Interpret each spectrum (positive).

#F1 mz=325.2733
81.071 | 91 <C6H9+>
83.050 | 34 <C5H7O+>
83.086 | 43 <C6H11+>
93.070 | 94 <C7H9+>
95.050 | 100 <C6H7O+>
95.086 | 92 <C7H11+>
107.086 | 59 <C8H11+>
109.065 | 65 <C7H9O+>
109.102 | 67 <C8H13+>
111.081 | 34 <C7H11O+>
113.060 | 51 <C6H9O2+>
121.102 | 51 <C9H13+>
123.081 | 34 <C8H11O+>
123.117 | 49 <C9H15+>
127.076 | 38 <C7H11O2+>
289.180 | 64
307.189 | 39
325.273 | 42 <C20H37O3+ (precursor)>
ID: Best formula C20H36O3 as [M+H]+; not identified further. It comes off at 331 s.

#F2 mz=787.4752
86.097 | 49 <C5H12N+>
141.066 | 5 <C6H9N2O2+>
171.113 | 5 <C8H15N2O2+>
183.114 | 6 <C9H15N2O2+>
183.149 | 100 <C10H19N2O+>
186.087 | 9 <C7H12N3O3+>
211.144 | 42 <C11H19N2O2+>
228.135 | 12 <C10H18N3O3+>
254.150 | 8 <C12H20N3O3+>
271.177 | 15 <C12H23N4O3+>
299.171 | 12
324.229 | 6 <C17H30N3O3+>
367.234 | 6
396.224 | 6
481.315 | 5
509.309 | 8 <C24H41N6O6+>
622.394 | 10
787.482 | 20 <C39H63N8O9+ (precursor)>
ID: Ion C39H63N8O9+, likely [M+H]+ of C39H62N8O9; structure open. It comes off at 332 s.

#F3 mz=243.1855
91.055 | 1
95.086 | 2
130.065 | 4
144.081 | 16 <C10H10N+ loss of C6H13N>
147.117 | 1
156.081 | 3
168.081 | 3
169.089 | 5
170.097 | 10 <C12H12N+ loss of C4H11N>
172.087 | 7
182.097 | 1
183.104 | 3
184.112 | 5 <C13H14N+ loss of C3H9N>
200.083 | 1
214.159 | 15 <C15H20N+ loss of CH3N>
216.077 | 6
226.159 | 100 <C16H20N+ loss of NH3>
243.187 | 3 <C16H23N2+ (precursor)>
ID: Ion C16H23N2+, likely [M+H]+ of C16H22N2; structure open. It comes off at 333 s.
Structure candidates for C16H22N2 [M+H]+, most likely first: 1-pentyl-2,3,4,9-tetrahydro-1H-pyrido[3,4-b]indole, CCCCCC1NCCc2c1[nH]c1ccccc21: 0.07; CCCCC1(C)NCCc2c1[nH]c1ccccc21 (in silico): 0.05; CC(C)CCC1NCCc2c1[nH]c1ccccc21 (in silico): 0.03; not listed: 0.85

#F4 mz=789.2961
86.097 | 5
91.055 | 3
109.029 | 3
119.050 | 7 <C8H7O+>
147.045 | 11 <C9H7O2+>
159.081 | 4 <C11H11O+>
162.055 | 3
175.039 | 38 <C10H7O3+>
177.055 | 5 <C10H9O3+>
187.076 | 4 <C12H11O2+>
207.066 | 100 <C11H11O4+>
249.112 | 90 <C14H17O4+>
369.118 | 4
371.051 | 3
660.070 | 3
668.860 | 3
ID: Ion formula C39H49O17+; adduct and structure open. Class: Lignan glycosides. It comes off at 336 s.

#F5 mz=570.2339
104.107 | 2
122.036 | 2
137.060 | 100 <C8H9O2+>
151.075 | 2
175.076 | 20 <C11H11O2+>
184.073 | 3
187.076 | 6 <C12H11O2+>
189.091 | 4
215.070 | 4
233.081 | 39 <C13H13O4+>
253.086 | 3
285.112 | 9 <C17H17O4+>
335.091 | 2
335.128 | 2
367.118 | 3
369.133 | 2
381.133 | 9 <C22H21O6+>
505.186 | 2
ID: Ion C30H36NO10+, likely [M+NH4]+ of C30H32O10; structure open. It comes off at 337 s.

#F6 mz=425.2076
86.097 | 3
89.039 | 1
103.124 | 3
117.034 | 3
119.049 | 2
145.029 | 26 <C9H5O2+>
147.044 | 41 <C9H7O2+>
177.055 | 100 <C10H9O3+>
230.055 | 1
232.134 | 2
249.160 | 34 <C14H21N2O2+>
262.144 | 1
275.139 | 2
279.171 | 28 <C15H23N2O3+>
299.147 | 2
425.208 | 4 <C24H29N2O5+ (precursor)>
ID: Ion C24H29N2O5+, likely [M+H]+ of C24H28N2O5; structure open. Class: Cinnamic acids and derivatives. It comes off at 337 s.
Structure candidates for C24H28N2O5 [M+H]+, most likely first: COc1cc(C=CC(=O)NCCCCCNC(=O)C=Cc2ccc(O)cc2)ccc1O (in silico): 0.22; not listed: 0.78

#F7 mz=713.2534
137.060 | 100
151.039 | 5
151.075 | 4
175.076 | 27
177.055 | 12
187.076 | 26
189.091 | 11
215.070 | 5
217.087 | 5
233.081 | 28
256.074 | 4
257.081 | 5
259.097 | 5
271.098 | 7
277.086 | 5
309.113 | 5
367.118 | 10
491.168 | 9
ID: Not annotated. It comes off at 338 s.

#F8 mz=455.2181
86.097 | 2
89.039 | 1
103.123 | 1
117.034 | 3 <C8H5O+>
145.029 | 28 <C9H5O2+>
149.060 | 1 <C9H9O2+>
177.055 | 100 <C10H9O3+>
262.144 | 1 <C15H20NO3+>
279.170 | 34 <C15H23N2O3+>
305.150 | 2 <C16H21N2O4+>
455.215 | 3 <C25H31N2O6+ (precursor)>
ID: Level 3: related to the [M+H]+ ion of Diferuloyl putrescine, COc1cc(C=CC(=O)NCCCCNC(=O)C=Cc2ccc(O)c(OC)c2)ccc1O, with +CH2 (+14.0157 Da). So [M+H]+ of C25H30N2O6. Likely change: one more CH2 (methylated form or homolog). The formula is firmer than the structure. It comes off at 340 s.

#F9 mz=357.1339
137.060 | 100 <C8H9O2+>
161.060 | 16 <C10H9O2+>
165.055 | 26 <C9H9O3+>
177.055 | 11 <C10H9O3+>
188.068 | 12
219.081 | 12 <C16H11O+>
247.076 | 19 <C17H11O2+>
261.091 | 30 <C18H13O2+ loss of C2H8O4>
275.071 | 12 <C18H11O3+ loss of C2H10O3>
277.086 | 18 <C18H13O3+ loss of C2H8O3>
279.102 | 16 <C18H15O3+ loss of C2H6O3>
289.086 | 44 <C19H13O3+ loss of CH8O3>
306.089 | 11 <C19H14O4+•>
307.097 | 59 <C19H15O4+ loss of CH6O2>
309.112 | 12 <C19H17O4+ loss of CH4O2>
321.112 | 47 <C20H17O4+ loss of 2 H2O>
327.123 | 10 <C19H19O5+ loss of CH2O>
339.123 | 17 <C20H19O5+ loss of H2O>
ID: Ion formula C20H21O6+; adduct and structure open. It comes off at 342 s.

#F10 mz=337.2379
81.071 | 40 <C6H9+>
93.071 | 28 <C7H9+>
95.086 | 41 <C7H11+>
107.086 | 54 <C8H11+>
109.102 | 57 <C8H13+>
121.102 | 36 <C9H13+>
123.117 | 100 <C9H15+>
125.096 | 29 <C8H13O+>
133.101 | 30 <C10H13+>
135.117 | 24 <C10H15+>
145.101 | 25 <C11H13+>
175.112 | 34 <C12H15O+>
187.148 | 28 <C14H19+>
215.144 | 26
283.206 | 26 <C20H27O+ loss of 3 H2O>
301.216 | 75 <C20H29O2+ loss of 2 H2O>
319.226 | 60
337.238 | 66 <C20H33O4+ (precursor)>
ID: Ion formula C20H33O4+; adduct and structure open. It comes off at 349 s.

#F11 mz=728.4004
84.045 | 4 <C4H6NO+>
86.097 | 50 <C5H12N+>
129.066 | 6 <C5H9N2O2+>
166.086 | 2
195.077 | 1
212.103 | 5 <C9H14N3O3+>
217.134 | 1
222.088 | 2
223.071 | 1
240.098 | 25 <C10H14N3O4+>
263.139 | 100 <C14H19N2O3+>
325.188 | 9
353.182 | 36
376.224 | 1
438.272 | 2
466.268 | 2
ID: Ion formula C36H54N7O9+; adduct and structure open. Class: Polypeptides. It comes off at 351 s.

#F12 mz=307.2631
81.071 | 12 <C6H9+>
83.086 | 5 <C6H11+>
93.071 | 13 <C7H9+>
95.050 | 100 <C6H7O+>
95.086 | 12 <C7H11+>
105.070 | 5 <C8H9+>
107.086 | 9 <C8H11+>
109.065 | 19 <C7H9O+>
109.102 | 8 <C8H13+>
111.081 | 5 <C7H11O+>
119.086 | 5 <C9H11+>
121.102 | 6 <C9H13+>
123.117 | 7 <C9H15+>
135.117 | 5 <C10H15+>
145.101 | 5 <C11H13+>
289.181 | 9
289.252 | 8 <C20H33O+ loss of H2O>
307.266 | 5 <C20H35O2+ (precursor)>
ID: Ion formula C20H35O2+; adduct and structure open. It comes off at 358 s.

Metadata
Sample origin: Mus musculus
MS platform: Q Exactive
Study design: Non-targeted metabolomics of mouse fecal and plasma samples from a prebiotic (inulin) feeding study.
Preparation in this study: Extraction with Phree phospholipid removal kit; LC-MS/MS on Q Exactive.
Treatment: inulin prebiotic
Extract: Phree phospholipid removal kit
Data set: Plasma and Fecal Samples
